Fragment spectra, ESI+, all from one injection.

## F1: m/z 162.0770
162.075   20 <precursor>; 145.049   13 <C6H9O4+ (loss of NH3)>; 130.049   45 <C5H8NO3+ (loss of CH4O)>; 116.071   86 <C5H10NO2+ (loss of CH2O2)>; 102.055   4 <C4H8NO2+ (*CCC(N)C(=O)O)>; 84.044   100 <C4H6NO+ (loss of C2H6O3)>; 56.049   11 <C3H6N+ (loss of C3H6O4)>
Interpretation: C6H11NO4, seen as [M+H]+. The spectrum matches Glutamic acid gamma methyl ester, COC(=O)CCC(N)C(=O)O (MSI level 2). Observed at 12.2 min.

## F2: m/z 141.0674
95.060   12 <C5H7N2+ (loss of CH2O2)>; 82.052   8; 81.044   100 <C4H5N2+ (loss of C2H4O2)>; 68.049   18 <C4H6N+ (loss of C2H3NO2)>; 54.033   67 <C3H4N+ (loss of C3H5NO2)>; 41.038   19 <C3H5+ (loss of C3H4N2O2)>
Interpretation: Ion C6H9N2O2+, likely [M+H]+ of C6H8N2O2; structure open. Observed at 12.3 min.
Ranked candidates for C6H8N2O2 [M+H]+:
  imidazole propionate, O=C(O)CCc1c[nH]cn1 (0.39)
  O=C(O)CC1C=CNC=N1 (in silico) (0.05)
  2-(1,2-dihydropyrazin-2-yl)acetic acid, O=C(O)CC1C=NC=CN1 (0.04)
  other (0.52)

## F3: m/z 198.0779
136.039   22 <C7H6NO2+ (loss of C2H6O2)>; 109.052   15 <C6H7NO+•>; 108.044   35 <C6H6NO+ (loss of C3H6O3)>; 96.044   37 <C5H6NO+ (loss of C4H6O3)>; 81.033   100 <C5H5O+ (loss of C4H7NO3)>; 80.049   32 <C5H6N+ (loss of C4H6O4)>; 79.054   4 <C6H7+ (loss of C3H5NO4)>; 78.033   6 <C5H4N+ (loss of C4H8O4)>; 68.049   7 <C4H6N+ (loss of C5H6O4)>; 65.038   7 <C5H5+ (loss of C4H7NO4)>;
55.017   5 <C3H3O+ (loss of C6H9NO3)>; 53.038   41 <C4H5+ (loss of C5H7NO4)>; 43.017   8 <C2H3O+ (loss of C7H9NO3)>; 41.038   6 <C3H5+ (loss of C6H7NO4)>
Interpretation: Composition C9H12NO4+; not identified further. Observed at 12.5 min.
Ranked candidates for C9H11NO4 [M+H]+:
  alapyridaine, CC(C(=O)[O-])[n+]1cc(O)ccc1CO (0.13)
  CC(O)C(C(=O)O)n1ccc(=O)cc1 (in silico) (0.04)
  other (0.83)

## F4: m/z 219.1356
84.081   100 <C5H10N+ (loss of C4H9NO4)>; 70.065   4 <C4H8N+ (loss of C5H11NO4)>; 67.054   13 <C5H7+ (loss of C4H12N2O4)>; 56.049   31 <C3H6N+ (loss of C6H13NO4)>; 55.054   7 <C4H7+ (loss of C5H12N2O4)>; 44.050   5 <C2H6N+ (loss of C7H13NO4)>; 42.033   4 <C2H4N+ (loss of C7H15NO4)>; 41.038   6 <C3H5+ (loss of C6H14N2O4)>
Interpretation: Ion C9H19N2O4+, likely [M+H]+ of C9H18N2O4; structure open. Observed at 13.0 min.

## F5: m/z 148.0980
148.097   87 <precursor>; 130.086   100 <C6H12NO2+ (loss of H2O)>; 104.070   15 <C4H10NO2+ (loss of C2H4O)>; 102.091   44 <C5H12NO+ (loss of CH2O2)>; 86.097   7 <C5H12N+ (loss of CH2O3)>; 84.080   30 <C5H10N+ (loss of CH2O2 + H2O)>; 76.039   6 <C2H6NO2+ (loss of C4H8O)>; 74.060   10 <C3H8NO+ (loss of C3H6O2)>
Interpretation: Composition C6H14NO3+; not identified further. Class: Carboxylic acids and derivatives. Observed at 13.0 min.

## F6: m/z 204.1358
204.134   36 <precursor>; 158.129   100 <C7H16N3O+ (loss of CH2O2)>; 134.081   18 <C5H12NO3+ (loss of C3H6N2)>; 117.054   12 <C5H9O3+ (loss of C3H9N3)>; 99.044   9 <C5H7O2+ (loss of C3H11N3O)>; 96.044   5 <C5H6NO+ (loss of C3H12N2O2)>; 88.086   9 <C3H10N3+ (loss of C5H8O3)>; 88.075   10 <C4H10NO+ (loss of C4H8N2O2)>; 71.059   76 <C3H7N2+ (loss of C5H11NO3)>; 71.049   78 <C4H7O+ (loss of C4H11N3O2)>;
70.065   9 <C4H8N+ (loss of C4H10N2O3)>; 57.045   36 <C2H5N2+ (loss of C6H13NO3)>; 46.065   58 <C2H8N+ (loss of C6H10N2O3)>; 43.054   5 <C3H7+ (loss of C5H11N3O3)>
Interpretation: Ion C8H18N3O3+, likely [M+H]+ of C8H17N3O3; structure open. Observed at 13.1 min.

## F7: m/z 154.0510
154.049   100 <precursor>; 136.039   14 <C7H6NO2+ (loss of H2O)>; 110.059   10 <C6H8NO+ (loss of CO2)>; 109.052   57 <C6H7NO+•>; 108.045   14 <C6H6NO+ (loss of CH2O2)>; 96.044   28 <C5H6NO+ (loss of C2H2O2)>; 95.036   3; 92.049   3 <C6H6N+ (loss of CH2O3)>; 82.065   2 <C5H8N+ (loss of C2O3)>; 81.056   3;
81.033   5 <C5H5O+ (loss of C2H3NO2)>; 80.050   11 <C5H6N+ (loss of C2H2O3)>; 59.013   3
Interpretation: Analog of 3-Pyridylacetic acid (O=C(O)Cc1cccnc1); mass difference +15.9949, +O. That gives C7H7NO3 ([M+H]+). Treat the relationship as a lead only. Observed at 13.2 min.

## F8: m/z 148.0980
148.097   92 <precursor>; 130.087   5 <C6H12NO2+ (loss of H2O)>; 102.091   100 <C5H12NO+ (loss of CH2O2)>; 102.055   6 <C4H8NO2+ (loss of C2H6O)>; 84.080   26 <C5H10N+ (loss of CH2O2 + H2O)>
Interpretation: Composition C6H14NO3+; not identified further. Class: Carboxylic acids and derivatives. Observed at 13.4 min.

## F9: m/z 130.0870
84.080   46 <C5H10N+ (loss of CH2O2)>; 69.057   5; 67.054   4 <C5H7+ (loss of CH5NO2)>; 56.049   100 <C3H6N+ (loss of C3H6O2)>; 55.054   14 <C4H7+ (loss of C2H5NO2)>; 42.033   5 <C2H4N+ (loss of C4H8O2)>; 41.038   6 <C3H5+ (loss of C3H7NO2)>
Interpretation: Ion C6H12NO2+, likely [M+H]+ of C6H11NO2; structure open. Class: Carboxylic acids and derivatives. Observed at 13.8 min.
Ranked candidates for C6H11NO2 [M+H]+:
  Pipecolic acid, O=C(O)C1CCCCN1 (0.42)
  3-propylaziridine-2-carboxylic acid, CCCC1NC1C(=O)O (0.03)
  other (0.55)

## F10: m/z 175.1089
175.108   49 <precursor>; 158.081   77 <C7H12NO3+ (loss of NH3)>; 130.086   19 <C6H12NO2+ (loss of CH3NO)>; 130.049   100 <C5H8NO3+ (loss of C2H7N)>; 129.102   47 <C6H13N2O+ (loss of CH2O2)>; 100.076   4 <C5H10NO+ (loss of C2H5NO2)>; 84.080   7 <C5H10N+ (loss of C2H5NO3)>; 46.064   8 <C2H8N+ (loss of C5H7NO3)>
Interpretation: Ion C7H15N2O3+, likely [M+H]+ of C7H14N2O3; structure open. Class: Carboxylic acids and derivatives. Observed at 13.9 min.
Ranked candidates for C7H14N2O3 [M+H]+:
  5-amino-2-(dimethylamino)-5-oxopentanoic acid, CN(C)C(CCC(N)=O)C(=O)O (0.07)
  Glutamine, N-ethyl-, CCNC(CCC(N)=O)C(=O)O (0.04)
  Theanine, CCNC(=O)CCC(N)C(=O)O (0.03)
  other (0.86)

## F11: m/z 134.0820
88.075   9 <C4H10NO+ (loss of CH2O2)>; 70.066   7 <C4H8N+ (loss of CH2O2 + H2O)>; 64.926   5; 58.065   100 <C3H8N+ (loss of C2H4O3)>; 57.057   11; 56.049   40 <C3H6N+ (loss of C2H6O3)>; 55.042   26; 46.065   10 <C2H8N+ (loss of C3H4O3)>; 45.057   10; 45.033   9 <C2H5O+ (loss of C3H7NO2)>;
44.049   75 <C2H6N+ (loss of C3H6O3)>; 43.041   4; 43.016   4; 42.034   24 <C2H4N+ (loss of C3H8O3)>
Interpretation: Ion C5H12NO3+, likely [M+H]+ of C5H11NO3; structure open. Observed at 14.1 min.
Ranked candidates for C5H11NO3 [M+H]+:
  CN(C)C(CO)C(=O)O (0.27)
  other (0.73)

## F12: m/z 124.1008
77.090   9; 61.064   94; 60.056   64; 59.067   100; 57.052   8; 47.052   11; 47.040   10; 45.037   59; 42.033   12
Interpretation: Not annotated. Observed at 14.2 min.

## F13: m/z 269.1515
269.150   17 <precursor>; 224.128   18 <C12H18NO3+ (loss of CH3NO)>; 140.070   63 <C7H10NO2+ (loss of C6H11NO2)>; 130.085   24 <C6H12NO2+ (loss of C7H9NO2)>; 84.080   100 <C5H10N+ (loss of C8H11NO4)>
Interpretation: Ion C13H21N2O4+, likely [M+H]+ of C13H20N2O4; structure open. Class: Carboxylic acids and derivatives. Observed at 14.3 min.

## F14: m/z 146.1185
146.118   8 <precursor>; 100.075   6; 87.044   100 <C4H7O2+ (*CCCC(=O)O)>; 60.081   45 <C3H10N+ protonated trimethylamine>; 45.033   36 <C2H5O+ (loss of C5H11NO)>; 43.018   49 <C2H3O+ (loss of C5H13NO)>
Interpretation: Putatively Deoxycarnitine (C7H16NO2, [M]+): C[N+](C)(C)CCCC(=O)O. Observed at 14.8 min.

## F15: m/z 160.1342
160.133   16 <precursor>; 101.059   62 <C5H9O2+ (*CCCCC(=O)O)>; 83.049   47 <C5H7O+ (loss of C3H11NO)>; 60.080   73 <C3H10N+ protonated trimethylamine>; 59.049   22 <C3H7O+ (loss of C5H11NO)>; 55.054   100 <C4H7+ (loss of C4H11NO2)>; 43.017   10 <C2H3O+ (loss of C6H15NO)>
Interpretation: Putatively 5-Aminovaleric acid betaine (C8H18NO2, [M]+): C[N+](C)(C)CCCCC(=O)O. Observed at 14.8 min.

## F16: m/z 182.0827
147.045   13; 136.075   100 <C8H10NO+ tyrosine immonium>; 123.044   90 <C7H7O2+ (loss of C2H5NO)>; 119.049   83 <C8H7O+ (loss of CH5NO2)>; 118.065   5 <C8H8N+ (loss of CH2O2 + H2O)>; 109.075   8; 107.048   5; 95.050   32 <C6H7O+ (*c1ccc(O)cc1)>; 91.054   92 <C7H7+ benzyl/tropylium>; 77.039   7
Interpretation: Level 2: Tyrosine | C9H11NO3 | [M+H]+ | OC(=O)C(N)Cc1ccc(O)cc1. Class: Carboxylic acids and derivatives. Observed at 14.8 min.

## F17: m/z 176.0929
176.092   100 <precursor>; 158.081   18 <C7H12NO3+ (loss of H2O)>; 140.071   9 <C7H10NO2+ (loss of 2 H2O)>; 130.086   62 <C6H12NO2+ (loss of CH2O2)>; 118.085   9; 116.070   14; 113.079   10; 112.075   92 <C6H10NO+ (loss of CH2O2 + H2O)>; 98.059   9; 90.055   21 <C3H8NO2+ (loss of C4H6O2)>;
87.044   70 <C4H7O2+ (loss of C3H7NO2)>; 71.068   7; 70.065   7; 44.049   13
Interpretation: C7H13NO4, [M+H]+: CC(NCCCC(=O)O)C(=O)O or an isomer (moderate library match). Observed at 15.0 min.

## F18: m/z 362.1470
314.123   12 <C14H20NO7+ (loss of CH4O2)>; 298.128   8 <C14H20NO6+ (loss of CH2O2 + H2O)>; 224.092   8; 200.092   6 <C9H14NO4+ (loss of C6H10O5)>; 182.081   67 <C9H12NO3+ (loss of C6H12O6)>; 164.070   28 <C9H10NO2+ (loss of C6H14O7)>; 152.071   66 <C8H10NO2+>; 150.054   5 <C8H8NO2+>; 136.076   100 <C8H10NO+>; 134.059   8 <C8H8NO+>;
123.068   14 <C7H9NO+•>; 85.028   5 <C4H5O2+>; 73.028   8 <C3H5O2+>
Interpretation: Composition C15H24NO9+; not identified further. Observed at 15.3 min.

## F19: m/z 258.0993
258.097   100 <precursor>; 168.065   15 <C8H10NO3+ (loss of C3H6O3)>; 96.044   84 <C5H6NO+ (loss of C6H10O5)>
Interpretation: C11H16NO6+ fits the precursor and fragments; [M+H]+ of C11H15NO6. Structure not assigned. Observed at 15.4 min.

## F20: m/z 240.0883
122.023   9 <C6H4NO2+ (loss of C5H10O3)>; 94.028   100 <C5H4NO+ (loss of C6H10O4)>; 59.049   12 <C3H7O+ (loss of C8H7NO4)>; 55.054   59 <C4H7+ (loss of C7H7NO5)>; 43.018   5 <C2H3O+ (loss of C9H11NO4)>
Interpretation: Ion C11H14NO5+, likely [M+H]+ of C11H13NO5; structure open. Class: Pyridines and derivatives. Observed at 15.8 min.

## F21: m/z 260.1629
260.163   77; 242.150   7 <C11H20N3O3+ (loss of H2O)>; 189.124   7; 171.112   75 <C8H15N2O2+ (loss of C3H7NO2)>; 153.102   12 <C8H13N2O+ (loss of C3H9NO3)>; 129.102   100 <C6H13N2O+ (loss of C5H9NO3)>; 84.080   13 <C5H10N+ (loss of C6H12N2O4)>
Interpretation: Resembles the [M+H]+ spectrum of N5-Acetyl-N2-gamma-L-glutamyl-L-ornithine (CC(=O)NCCCC(NC(=O)CCC(N)C(=O)O)C(=O)O, m/z 304.1503); the precursor differs by -CO2. Likely C11H21N3O4, observed as [M+H]+. The link is tentative. Observed at 15.9 min.

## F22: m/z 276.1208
276.119   100 <precursor>; 258.108   30 <C10H16N3O5+ (loss of H2O)>; 240.098   15 <C10H14N3O4+ (loss of 2 H2O)>; 198.088   6 <C8H12N3O3+ (loss of C2H6O3)>; 172.072   6 <C6H10N3O3+ (loss of C4H8O3)>; 170.055   15 <C6H8N3O3+ (loss of C4H10O3)>; 144.065   12 <C6H10NO3+ (loss of C4H8N2O3)>; 132.076   58 <C4H10N3O2+ (loss of C6H8O4)>; 116.071   7; 115.049   9 <C4H7N2O2+ (loss of C6H11NO4)>;
114.065   10 <C4H8N3O+ (loss of C6H10O5)>; 99.044   7 <C5H7O2+ (loss of C5H11N3O4)>; 98.059   6 <C5H8NO+ (loss of C5H10N2O5)>; 90.055   15 <C3H8NO2+ (loss of C7H10N2O4)>
Interpretation: Best ion formula, uncertain: C10H18N3O6+. Observed at 16.4 min.

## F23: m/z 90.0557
44.997   25 <CHO2+ (loss of C2H7N)>; 44.049   100 <C2H6N+ (loss of CH2O2)>; 42.033   11 <C2H4N+ (loss of CH4O2)>
Interpretation: Ion C3H8NO2+, likely [M+H]+ of C3H7NO2; structure open. Class: Carboxylic acids and derivatives. Observed at 16.8 min.
Ranked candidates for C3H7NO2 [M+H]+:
  Alanine, CC(N)C(=O)O (0.48)
  Sarcosine, CNCC(=O)O (0.10)
  beta-Alanine, NCCC(=O)O (0.05)
  other (0.37)

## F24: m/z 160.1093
60.055   7; 59.048   21 <C3H7O+ (loss of C3H7N3O)>; 56.049   22 <C3H6N+ (loss of C3H8N2O2)>; 55.054   100 <C4H7+ (loss of C2H7N3O2)>; 54.033   4 <C3H4N+ (loss of C3H10N2O2)>; 53.038   7 <C4H5+ (loss of C2H9N3O2)>; 44.012   5 <CH2NO+ (loss of C5H12N2O)>; 43.028   28; 43.017   7 <C2H3O+ (loss of C4H11N3O)>; 41.038   6 <C3H5+ (loss of C3H9N3O2)>
Interpretation: Ion C6H14N3O2+, likely [M+H]+ of C6H13N3O2; structure open. Observed at 16.8 min.
Ranked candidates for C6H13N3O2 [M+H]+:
  delta-guanidinovaleric acid, N=C(N)NCCCCC(=O)O (0.29)
  other (0.71)

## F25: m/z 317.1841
130.049   10 <C5H8NO3+ (loss of C8H17N3O2)>; 129.102   26 <C6H13N2O+ (loss of C7H12N2O4)>; 84.080   100 <C5H10N+>; 84.044   27 <C4H6NO+>; 56.049   4 <C3H6N+>
Interpretation: Ion C13H25N4O5+, likely [M+H]+ of C13H24N4O5; structure open. Class: Polypeptides. Observed at 17.0 min.
Ranked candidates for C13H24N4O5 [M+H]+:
  CC(=O)NC(C)C(=O)NCC(=O)NC(CCCCN)C(=O)O (in silico) (0.20)
  other (0.80)

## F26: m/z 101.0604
101.060   29 <precursor>; 83.049   22 <C5H7O+ (loss of H2O)>; 59.049   35 <C3H7O+ (loss of C2H2O)>; 57.053   4; 55.054   100 <C4H7+ (loss of CH2O2)>; 43.017   4 <C2H3O+ (loss of C3H6O)>
Interpretation: Ion C5H9O2+, likely [M+H]+ of C5H8O2; structure open. Observed at 17.3 min.
Ranked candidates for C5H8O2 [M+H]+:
  5-valerolactone, O=C1CCCCO1 (0.44)
  Gamma-Valerolactone, CC1CCC(=O)O1 (0.05)
  other (0.51)

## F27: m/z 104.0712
104.070   11 <precursor>; 87.044   100 <C4H7O2+ (loss of NH3)>; 86.060   39 <C4H8NO+ (loss of H2O)>; 69.033   38 <C4H5O+ (loss of H2O + NH3)>; 68.049   4 <C4H6N+ (loss of 2 H2O)>; 45.033   22 <C2H5O+ (loss of C2H5NO)>; 43.017   22 <C2H3O+ (loss of C2H7NO)>
Interpretation: [M+H]+, C4H9NO2, NCCCC(=O)O, gamma-Aminobutyric acid [level 2]. Observed at 17.5 min.

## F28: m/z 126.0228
126.022   100 <precursor>; 109.077   4; 108.994   5 <C2H5O3S+ (loss of NH3)>; 108.042   3; 108.011   53 <C2H6NO2S+ (loss of H2O)>; 44.049   66 <C2H6N+ (loss of H2O3S)>
Interpretation: Neutral formula C2H7NO3S ([M+H]+); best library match Taurine, SMILES NCCS(=O)(=O)O. (Organic sulfonic acids and derivatives). Observed at 17.5 min.

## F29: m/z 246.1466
246.145   66 <precursor>; 229.119   52 <C10H17N2O4+ (loss of NH3)>; 212.092   14; 147.077   100 <C5H11N2O3+ (loss of C5H9NO)>; 130.050   47 <C5H8NO3+ (loss of C5H12N2O)>; 101.071   14 <C4H9N2O+ (loss of C6H11NO3)>; 100.076   13 <C5H10NO+ (loss of C5H10N2O3)>; 84.044   7 <C4H6NO+ (loss of C6H14N2O3)>
Interpretation: Ion C10H20N3O4+, likely [M+H]+ of C10H19N3O4; structure open. Class: Carboxylic acids and derivatives. Observed at 17.8 min.
Ranked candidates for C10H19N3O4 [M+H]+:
  5-amino-2-(5-aminopentanoylamino)-5-oxopentanoic acid, NCCCCC(=O)NC(CCC(N)=O)C(=O)O (in silico) (0.17)
  5-amino-2-(4-aminopentanoylamino)-5-oxopentanoic acid, CC(N)CCC(=O)NC(CCC(N)=O)C(=O)O (in silico) (0.05)
  other (0.78)

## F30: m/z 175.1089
175.108   11 <precursor>; 158.081   100 <C7H12NO3+ (loss of NH3)>; 112.076   11 <C6H10NO+ (loss of CH5NO2)>; 100.076   17 <C5H10NO+ (loss of C2H5NO2)>; 76.039   9 <C2H6NO2+ (loss of C5H9NO)>; 55.054   5 <C4H7+ (loss of C3H8N2O3)>
Interpretation: Ion C7H15N2O3+, likely [M+H]+ of C7H14N2O3; structure open. Class: Carboxylic acids and derivatives. Observed at 17.9 min.
Ranked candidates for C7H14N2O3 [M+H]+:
  2-(5-aminopentanoylamino)acetic acid, NCCCCC(=O)NCC(=O)O (in silico) (0.22)
  other (0.78)

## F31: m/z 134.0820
71.049   44 <C4H7O+ (loss of CH5NO2)>; 67.042   5; 64.926   15; 57.033   10 <C3H5O+ (loss of C2H7NO2)>; 51.023   5 <C4H3+ (loss of CH9NO3)>; 45.033   13 <C2H5O+ (loss of C3H7NO2)>; 43.054   100 <C3H7+ (loss of C2H5NO3)>; 43.017   18 <C2H3O+ (loss of C3H9NO2)>; 41.038   94 <C3H5+ (loss of C2H7NO3)>
Interpretation: Composition C5H12NO3+; not identified further. Observed at 17.9 min.

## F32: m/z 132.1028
132.103   100 <precursor>; 114.092   21 <C6H12NO+ (loss of H2O)>; 96.081   77 <C6H10N+ (loss of 2 H2O)>; 94.065   21; 71.049   54 <C4H7O+ (loss of C2H7NO)>; 70.065   77 <C4H8N+ (loss of C2H6O2)>; 68.049   14 <C4H6N+ (loss of C2H8O2)>; 62.929   20; 59.073   94; 58.065   75 <C3H8N+ (loss of C3H6O2)>;
56.051   9; 54.033   9 <C3H4N+ (loss of C3H10O2)>; 44.050   26 <C2H6N+ (loss of C4H8O2)>; 43.054   63 <C3H7+ (loss of C3H7NO2)>
Interpretation: Composition C6H14NO2+; not identified further. Observed at 18.1 min.

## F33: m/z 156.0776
110.070   5; 93.044   24 <C5H5N2+ (loss of CH5NO2)>; 83.061   49 <C4H7N2+ (*Cc1c[nH]cn1)>; 82.053   40; 81.045   34 <C4H5N2+ (*Cc1c[nH]cn1)>; 77.037   4; 68.050   7 <C4H6N+ (loss of C2H4N2O2)>; 67.042   5; 66.032   12; 56.049   100 <C3H6N+ (loss of C3H4N2O2)>;
55.041   10; 54.034   15 <C3H4N+ (loss of C3H6N2O2)>; 42.033   8
Interpretation: Level 2: histidine | C6H9N3O2 | [M+H]+ | C(=O)(O)C(N)Cc1c[nH]cn1. Class: Organic acids and derivatives / Carboxylic acids and derivatives. Observed at 18.3 min.

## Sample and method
Organism: Mus musculus
MS platform: Agilent 6545 series quadrupole
Time: day 5
Mouse group: B
Strain: C57BL/6
Material: feces
Data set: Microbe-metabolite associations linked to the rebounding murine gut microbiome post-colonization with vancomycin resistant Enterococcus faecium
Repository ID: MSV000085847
